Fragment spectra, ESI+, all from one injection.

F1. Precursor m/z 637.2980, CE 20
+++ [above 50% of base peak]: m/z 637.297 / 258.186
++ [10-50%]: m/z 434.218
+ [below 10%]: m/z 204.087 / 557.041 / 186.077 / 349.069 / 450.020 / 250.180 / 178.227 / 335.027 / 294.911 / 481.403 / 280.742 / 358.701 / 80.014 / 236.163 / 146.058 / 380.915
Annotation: Likely formula C31H44N2O12 ([M+H]+, ion C31H45N2O12+). Class: Morphinans. (p = 0.94).
Peak formulas, by exact mass: 637.297 = C31H45N2O12+ (precursor) | 434.218 = C23H32NO7+ | 258.186 = C17H24NO+ | 204.087 = C8H14NO5+ | 186.077 = C8H12NO4+

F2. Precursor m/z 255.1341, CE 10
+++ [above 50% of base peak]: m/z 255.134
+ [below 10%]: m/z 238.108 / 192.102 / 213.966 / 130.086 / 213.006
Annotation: Likely formula C12H18N2O4 ([M+H]+, ion C12H19N2O4+). (p = 0.71).
Peak formulas, by exact mass: 255.134 = C12H19N2O4+ (precursor) | 238.108 = C12H16NO4+ (NH3 lost) | 192.102 = C11H14NO2+ (CH5NO2 lost) | 130.086 = C6H12NO2+

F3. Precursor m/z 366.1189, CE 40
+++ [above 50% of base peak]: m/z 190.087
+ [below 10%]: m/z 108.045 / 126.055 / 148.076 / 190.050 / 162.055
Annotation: The ion is C17H20NO8+. (p = 0.91).
Peak formulas, by exact mass: 190.087 = C11H12NO2+ | 190.050 = C10H8NO3+ | 148.076 = C9H10NO+ | 126.055 = C6H8NO2+ | 108.045 = C6H6NO+

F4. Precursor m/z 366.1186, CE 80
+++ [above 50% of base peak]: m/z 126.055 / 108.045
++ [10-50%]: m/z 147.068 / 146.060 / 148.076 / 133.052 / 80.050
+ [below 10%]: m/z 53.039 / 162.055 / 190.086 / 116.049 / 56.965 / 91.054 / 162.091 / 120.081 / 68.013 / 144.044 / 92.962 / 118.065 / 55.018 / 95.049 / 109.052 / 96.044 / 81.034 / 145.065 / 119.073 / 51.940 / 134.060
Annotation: The ion is C17H20NO8+. (p = 0.93).
Peak formulas, by exact mass: 190.086 = C11H12NO2+ | 162.055 = C9H8NO2+ | 148.076 = C9H10NO+ | 147.068 = C9H9NO+• | 146.060 = C9H8NO+ | 133.052 = C8H7NO+• | 126.055 = C6H8NO2+ | 116.049 = C8H6N+ | 108.045 = C6H6NO+ | 91.054 = C7H7+ | 80.050 = C5H6N+ | 53.039 = C4H5+

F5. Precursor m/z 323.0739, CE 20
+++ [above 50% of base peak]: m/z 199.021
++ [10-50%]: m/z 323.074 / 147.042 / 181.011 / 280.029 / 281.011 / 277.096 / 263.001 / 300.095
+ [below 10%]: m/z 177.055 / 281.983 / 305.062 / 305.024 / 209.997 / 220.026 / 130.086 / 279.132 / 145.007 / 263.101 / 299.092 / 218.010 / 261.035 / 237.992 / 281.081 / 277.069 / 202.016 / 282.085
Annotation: Likely formula C13H16O8 ([M+Na]+, ion C13H16NaO8+). Class: Organooxygen compounds. (p = 0.99).
Peak formulas, by exact mass: 323.074 = C13H16NaO8+ (precursor) | 199.021 = C6H8NaO6+ | 181.011 = C6H6NaO5+ | 177.055 = C10H9O3+ | 147.042 = C7H8NaO2+

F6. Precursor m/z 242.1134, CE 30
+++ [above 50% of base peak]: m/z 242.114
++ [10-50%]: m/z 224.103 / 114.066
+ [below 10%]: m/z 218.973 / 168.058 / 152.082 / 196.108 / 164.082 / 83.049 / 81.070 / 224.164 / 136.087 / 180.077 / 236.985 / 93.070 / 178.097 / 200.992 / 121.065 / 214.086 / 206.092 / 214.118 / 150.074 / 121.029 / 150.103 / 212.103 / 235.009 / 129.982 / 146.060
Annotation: The ion is C10H16N3O4+. (p = 0.99).
Peak formulas, by exact mass: 242.114 = C10H16N3O4+ (precursor) | 224.103 = C10H14N3O3+ (H2O lost) | 196.108 = C9H14N3O2+ (CH2O2 lost) | 180.077 = C8H10N3O2+ (C2H6O2 lost) | 178.097 = C9H12N3O+ (CH2O2 + H2O lost) | 164.082 = C8H10N3O+ (C2H6O3 lost) | 152.082 = C7H10N3O+ (C3H6O3 lost) | 136.087 = C7H10N3+ | 121.065 = C8H9O+ | 114.066 = C4H8N3O+ | 93.070 = C7H9+ | 83.049 = C5H7O+ | 81.070 = C6H9+

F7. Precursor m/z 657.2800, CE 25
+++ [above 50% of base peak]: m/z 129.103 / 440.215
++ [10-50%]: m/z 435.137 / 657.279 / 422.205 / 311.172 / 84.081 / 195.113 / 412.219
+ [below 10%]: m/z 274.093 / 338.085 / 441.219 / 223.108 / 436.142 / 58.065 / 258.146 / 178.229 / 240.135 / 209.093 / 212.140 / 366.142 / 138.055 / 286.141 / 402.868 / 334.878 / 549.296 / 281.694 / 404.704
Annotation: Formula only (level 4): ion C23H44F3N4O14+; adduct uncertain.
Peak formulas, by exact mass: 657.279 = C23H44F3N4O14+ (precursor) | 549.296 = C21H43F2N4O10+ | 440.215 = C18H34NO11+ | 435.137 = C12H24FN4O12+ | 422.205 = C15H33FNO11+ | 412.219 = C17H34NO10+ | 366.142 = C11H25FNO11+ | 311.172 = C14H23N4O4+ | 274.093 = C11H16NO7+ | 223.108 = C11H15N2O3+ | 195.113 = C10H15N2O2+ | 138.055 = C7H8NO2+ | 129.103 = C6H13N2O+ | 84.081 = C5H10N+ | 58.065 = C3H8N+

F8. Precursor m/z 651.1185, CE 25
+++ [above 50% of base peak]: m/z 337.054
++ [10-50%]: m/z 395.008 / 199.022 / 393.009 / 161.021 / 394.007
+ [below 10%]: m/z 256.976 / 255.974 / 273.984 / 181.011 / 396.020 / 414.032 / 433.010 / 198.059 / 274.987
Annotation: The ion is C26H28NaO18+. (p = 0.99).
Peak formulas, by exact mass: 395.008 = C10H12NaO15+ | 393.009 = C16H9O12+ | 337.054 = C13H14NaO9+ | 256.976 = C3H6NaO12+ | 199.022 = C6H8NaO6+ | 181.011 = C6H6NaO5+ | 161.021 = C7H6NaO3+

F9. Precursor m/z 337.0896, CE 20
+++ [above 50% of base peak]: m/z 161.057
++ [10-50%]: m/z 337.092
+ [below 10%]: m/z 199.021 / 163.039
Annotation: Likely formula C14H18O8 ([M+Na]+, ion C14H18NaO8+). (p = 0.99).
Peak formulas, by exact mass: 337.092 = C14H18NaO8+ (precursor) | 199.021 = C6H8NaO6+ | 161.057 = C8H10NaO2+
Chance of each structure for C14H18O8 [M+Na]+: tyrosol glucuronide, O=C(O)C1OC(Oc2ccc(CCO)cc2)C(O)C(O)C1O, p=5% | O=C(O)C1OC(Oc2ccccc2CCO)C(O)C(O)C1O (in silico), p=5% | other, p=90%

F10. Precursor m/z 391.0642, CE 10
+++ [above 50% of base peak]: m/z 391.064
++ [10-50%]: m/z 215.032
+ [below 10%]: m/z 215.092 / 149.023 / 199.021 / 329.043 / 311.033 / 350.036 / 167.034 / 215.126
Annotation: Likely formula C16H16O10 ([M+Na]+, ion C16H16NaO10+). (p = 0.97).
Peak formulas, by exact mass: 391.064 = C16H16NaO10+ (precursor) | 215.032 = C10H8NaO4+ | 199.021 = C6H8NaO6+ | 149.023 = C8H5O3+

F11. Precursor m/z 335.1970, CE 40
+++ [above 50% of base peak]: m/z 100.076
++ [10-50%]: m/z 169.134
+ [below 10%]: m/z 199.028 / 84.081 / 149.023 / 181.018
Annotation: The ion is C18H27N2O4+. (p = 0.99).
Peak formulas, by exact mass: 169.134 = C9H17N2O+ | 100.076 = C5H10NO+

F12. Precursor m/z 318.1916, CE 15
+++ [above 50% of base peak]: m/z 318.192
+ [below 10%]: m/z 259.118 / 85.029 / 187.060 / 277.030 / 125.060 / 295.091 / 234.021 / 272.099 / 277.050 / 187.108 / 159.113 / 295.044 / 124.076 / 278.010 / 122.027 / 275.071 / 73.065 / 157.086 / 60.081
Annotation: acylcarnitine; CAR 8:1;O2; C15H27NO6; [M+H]+.
Peak formulas, by exact mass: 318.192 = C15H28NO6+ (precursor) | 259.118 = C12H19O6+ (C3H9N lost) | 187.060 = C8H11O5+ | 157.086 = C8H13O3+ | 125.060 = C7H9O2+ | 124.076 = C7H10NO+ | 85.029 = C4H5O2+ | 73.065 = C4H9O+ | 60.081 = C3H10N+

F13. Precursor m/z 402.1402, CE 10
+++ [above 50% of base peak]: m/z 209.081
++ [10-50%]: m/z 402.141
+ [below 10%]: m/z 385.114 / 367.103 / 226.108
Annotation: Likely formula C17H20O10 ([M+NH4]+, ion C17H24NO10+). (p = 0.95).
Peak formulas, by exact mass: 402.141 = C17H24NO10+ (precursor) | 385.114 = C17H21O10+ (NH3 lost) | 367.103 = C17H19O9+ (H2O + NH3 lost) | 209.081 = C11H13O4+

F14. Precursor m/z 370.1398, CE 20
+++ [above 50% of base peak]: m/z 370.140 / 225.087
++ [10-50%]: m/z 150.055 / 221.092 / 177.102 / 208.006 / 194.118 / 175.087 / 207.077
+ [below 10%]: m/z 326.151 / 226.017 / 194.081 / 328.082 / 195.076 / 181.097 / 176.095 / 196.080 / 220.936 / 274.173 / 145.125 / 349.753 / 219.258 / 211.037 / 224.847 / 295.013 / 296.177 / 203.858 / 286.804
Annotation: The ion is C19H20N3O5+. (p = 0.93).
Peak formulas, by exact mass: 370.140 = C19H20N3O5+ (precursor) | 326.151 = C18H20N3O3+ (CO2 lost) | 225.087 = C10H13N2O4+ | 221.092 = C11H13N2O3+ | 207.077 = C10H11N2O3+ | 195.076 = C9H11N2O3+ | 194.118 = C11H16NO2+ | 194.081 = C10H12NO3+ | 181.097 = C9H13N2O2+ | 177.102 = C10H13N2O+ | 175.087 = C10H11N2O+ | 150.055 = C8H8NO2+

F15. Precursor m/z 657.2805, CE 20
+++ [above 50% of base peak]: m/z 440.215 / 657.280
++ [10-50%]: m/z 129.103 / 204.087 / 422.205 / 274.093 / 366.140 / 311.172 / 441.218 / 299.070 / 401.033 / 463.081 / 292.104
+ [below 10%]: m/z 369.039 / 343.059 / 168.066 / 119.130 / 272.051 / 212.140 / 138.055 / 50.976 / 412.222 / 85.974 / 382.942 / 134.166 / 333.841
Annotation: Level 4: C23H44F3N4O14+.
Peak formulas, by exact mass: 657.280 = C23H44F3N4O14+ (precursor) | 440.215 = C18H34NO11+ | 422.205 = C15H33FNO11+ | 369.039 = C8H12F3N2O11+ | 311.172 = C14H23N4O4+ | 274.093 = C11H16NO7+ | 212.140 = C10H18N3O2+ | 204.087 = C8H14NO5+ | 168.066 = C8H10NO3+ | 138.055 = C7H8NO2+ | 129.103 = C6H13N2O+ | 119.130 = C4H15N4+

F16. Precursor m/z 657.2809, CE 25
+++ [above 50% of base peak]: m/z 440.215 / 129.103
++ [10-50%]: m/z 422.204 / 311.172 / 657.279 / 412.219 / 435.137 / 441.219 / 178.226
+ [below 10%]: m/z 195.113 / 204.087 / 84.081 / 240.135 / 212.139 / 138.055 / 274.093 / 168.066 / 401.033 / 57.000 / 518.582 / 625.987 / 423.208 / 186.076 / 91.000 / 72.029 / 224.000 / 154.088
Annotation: Level 4: C23H44F3N4O14+.
Peak formulas, by exact mass: 657.279 = C23H44F3N4O14+ (precursor) | 440.215 = C18H34NO11+ | 435.137 = C12H24FN4O12+ | 422.204 = C15H33FNO11+ | 412.219 = C17H34NO10+ | 311.172 = C14H23N4O4+ | 274.093 = C11H16NO7+ | 240.135 = C11H18N3O3+ | 212.139 = C10H18N3O2+ | 204.087 = C8H14NO5+ | 195.113 = C10H15N2O2+ | 138.055 = C7H8NO2+ | 129.103 = C6H13N2O+ | 84.081 = C5H10N+

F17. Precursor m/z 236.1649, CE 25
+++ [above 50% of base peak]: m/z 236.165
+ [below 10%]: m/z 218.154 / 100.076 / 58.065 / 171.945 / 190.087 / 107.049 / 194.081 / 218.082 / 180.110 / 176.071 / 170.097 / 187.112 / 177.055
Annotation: The ion is C14H22NO2+. (p = 0.99).
Peak formulas, by exact mass: 236.165 = C14H22NO2+ (precursor) | 218.154 = C14H20NO+ (H2O lost) | 187.112 = C13H15O+ (CH7NO lost) | 170.097 = C12H12N+ (C2H10O2 lost) | 107.049 = C7H7O+ | 100.076 = C5H10NO+ | 58.065 = C3H8N+

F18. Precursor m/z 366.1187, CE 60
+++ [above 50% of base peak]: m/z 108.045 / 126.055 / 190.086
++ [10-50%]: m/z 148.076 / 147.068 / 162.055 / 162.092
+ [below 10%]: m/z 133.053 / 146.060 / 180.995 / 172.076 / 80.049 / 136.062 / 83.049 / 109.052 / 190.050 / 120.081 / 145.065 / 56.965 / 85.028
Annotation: Best ion formula, uncertain: C17H20NO8+. (p = 0.65).
Peak formulas, by exact mass: 190.086 = C11H12NO2+ | 172.076 = C11H10NO+ | 162.092 = C10H12NO+ | 162.055 = C9H8NO2+ | 148.076 = C9H10NO+ | 147.068 = C9H9NO+• | 146.060 = C9H8NO+ | 126.055 = C6H8NO2+ | 108.045 = C6H6NO+

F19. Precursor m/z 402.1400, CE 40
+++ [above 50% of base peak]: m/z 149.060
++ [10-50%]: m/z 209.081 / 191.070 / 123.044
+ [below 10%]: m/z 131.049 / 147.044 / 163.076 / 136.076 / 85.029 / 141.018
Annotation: Likely formula C17H20O10 ([M+NH4]+, ion C17H24NO10+). (p = 0.98).
Peak formulas, by exact mass: 209.081 = C11H13O4+ | 191.070 = C11H11O3+ | 163.076 = C10H11O2+ | 149.060 = C9H9O2+ | 147.044 = C9H7O2+ | 131.049 = C9H7O+ | 123.044 = C7H7O2+
Chance of each structure for C17H20O10 [M+NH4]+: O=C1CCC(Cc2ccc(O)c(OC3OC(C(=O)O)C(O)C(O)C3O)c2)O1, p=18% | O=C1CCC(Cc2ccc(OC3OC(C(=O)O)C(O)C(O)C3O)c(O)c2)O1, p=10% | other, p=72%

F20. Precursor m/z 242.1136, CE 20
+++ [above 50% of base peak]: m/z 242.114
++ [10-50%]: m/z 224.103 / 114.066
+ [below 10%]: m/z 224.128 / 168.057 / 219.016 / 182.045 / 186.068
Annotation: The ion is C10H16N3O4+. (p = 0.99).
Peak formulas, by exact mass: 242.114 = C10H16N3O4+ (precursor) | 224.103 = C10H14N3O3+ (H2O lost) | 182.045 = C8H8NO4+ (C2H8N2 lost) | 114.066 = C4H8N3O+

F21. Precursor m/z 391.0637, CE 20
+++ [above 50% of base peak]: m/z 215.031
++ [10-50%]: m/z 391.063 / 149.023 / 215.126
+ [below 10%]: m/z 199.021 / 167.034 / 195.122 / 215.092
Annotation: Likely formula C16H16O10 ([M+Na]+, ion C16H16NaO10+). (p = 0.96).
Peak formulas, by exact mass: 391.063 = C16H16NaO10+ (precursor) | 215.031 = C10H8NaO4+ | 199.021 = C6H8NaO6+ | 149.023 = C8H5O3+

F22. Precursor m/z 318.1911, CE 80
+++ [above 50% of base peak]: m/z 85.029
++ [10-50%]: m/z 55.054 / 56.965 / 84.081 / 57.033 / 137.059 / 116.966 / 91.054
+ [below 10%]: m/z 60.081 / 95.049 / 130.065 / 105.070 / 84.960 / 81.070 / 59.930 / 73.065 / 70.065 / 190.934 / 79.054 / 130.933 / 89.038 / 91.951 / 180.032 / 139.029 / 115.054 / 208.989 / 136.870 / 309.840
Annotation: Level 3: CAR 8:1;O2 | C15H27NO6 | [M+H]+.
Peak formulas, by exact mass: 137.059 = C8H9O2+ | 130.065 = C9H8N+ | 115.054 = C9H7+ | 105.070 = C8H9+ | 95.049 = C6H7O+ | 91.054 = C7H7+ | 89.038 = C7H5+ | 85.029 = C4H5O2+ | 84.081 = C5H10N+ | 81.070 = C6H9+ | 79.054 = C6H7+ | 73.065 = C4H9O+ | 70.065 = C4H8N+ | 60.081 = C3H10N+ | 57.033 = C3H5O+ | 55.054 = C4H7+

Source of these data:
Organism listed for the study: Homo sapiens
Title: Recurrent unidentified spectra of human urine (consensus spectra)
